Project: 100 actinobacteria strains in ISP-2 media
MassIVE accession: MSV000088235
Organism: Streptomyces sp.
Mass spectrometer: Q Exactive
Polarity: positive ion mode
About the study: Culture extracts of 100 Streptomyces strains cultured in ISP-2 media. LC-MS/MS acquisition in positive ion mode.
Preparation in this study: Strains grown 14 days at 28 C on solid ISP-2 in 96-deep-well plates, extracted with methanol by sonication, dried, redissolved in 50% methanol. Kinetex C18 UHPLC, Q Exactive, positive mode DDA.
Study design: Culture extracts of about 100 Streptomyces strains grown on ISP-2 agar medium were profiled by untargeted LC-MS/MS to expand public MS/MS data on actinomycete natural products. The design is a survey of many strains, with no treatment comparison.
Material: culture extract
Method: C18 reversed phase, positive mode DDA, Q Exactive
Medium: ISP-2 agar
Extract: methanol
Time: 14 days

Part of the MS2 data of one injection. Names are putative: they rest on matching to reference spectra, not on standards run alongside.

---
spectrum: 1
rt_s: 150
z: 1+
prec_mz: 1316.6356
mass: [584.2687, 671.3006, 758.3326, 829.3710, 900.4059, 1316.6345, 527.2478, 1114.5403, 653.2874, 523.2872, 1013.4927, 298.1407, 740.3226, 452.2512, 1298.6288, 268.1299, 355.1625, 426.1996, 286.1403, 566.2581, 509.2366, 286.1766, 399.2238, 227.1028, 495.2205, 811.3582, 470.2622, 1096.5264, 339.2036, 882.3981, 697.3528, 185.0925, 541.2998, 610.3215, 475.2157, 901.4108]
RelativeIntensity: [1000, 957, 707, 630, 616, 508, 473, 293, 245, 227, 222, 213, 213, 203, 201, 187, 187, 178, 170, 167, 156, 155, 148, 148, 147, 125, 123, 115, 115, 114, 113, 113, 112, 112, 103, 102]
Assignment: No annotation.

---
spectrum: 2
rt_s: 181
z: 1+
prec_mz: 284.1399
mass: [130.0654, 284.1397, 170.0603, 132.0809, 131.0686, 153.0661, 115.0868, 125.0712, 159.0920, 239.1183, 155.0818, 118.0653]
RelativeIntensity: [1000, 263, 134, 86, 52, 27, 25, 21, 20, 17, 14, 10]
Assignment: Putatively cyclo(L-Trp-L-Pro) (C16H17N3O2, [M+H]+): O=C1NC(Cc2c[nH]c3ccccc23)C(=O)N2CCCC12.
Assigned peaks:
- 284.1397: precursor
- 239.1183: C15H15N2O+ (loss of CH3NO)
- 170.0603: C11H8NO+
- 159.0920: C10H11N2+ tryptophan immonium
- 155.0818: C7H11N2O2+
- 153.0661: C7H9N2O2+
- 132.0809: C9H10N+
- 130.0654: C9H8N+ indolylmethyl (quinolinium)
- 125.0712: C6H9N2O+
- 118.0653: C8H8N+
- 115.0868: C5H11N2O+

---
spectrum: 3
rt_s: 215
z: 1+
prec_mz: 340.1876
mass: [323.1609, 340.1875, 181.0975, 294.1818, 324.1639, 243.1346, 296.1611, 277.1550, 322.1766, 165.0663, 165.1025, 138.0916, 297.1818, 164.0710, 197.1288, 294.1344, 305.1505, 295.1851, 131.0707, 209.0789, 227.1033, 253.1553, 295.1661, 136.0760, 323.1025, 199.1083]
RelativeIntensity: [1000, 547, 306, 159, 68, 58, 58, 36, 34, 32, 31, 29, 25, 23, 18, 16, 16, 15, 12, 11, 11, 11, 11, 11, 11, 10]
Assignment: Likely formula C16H25N3O5 ([M+H]+, ion C16H26N3O5+).
Assigned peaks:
- 340.1875: precursor
- 323.1609: C16H23N2O5+ (loss of NH3)
- 296.1611: C14H22N3O4+ (loss of C2H4O)
- 294.1818: C15H24N3O3+ (loss of CH2O2)
- 243.1346: C11H19N2O4+ (loss of C5H7NO)
- 181.0975: C9H13N2O2+
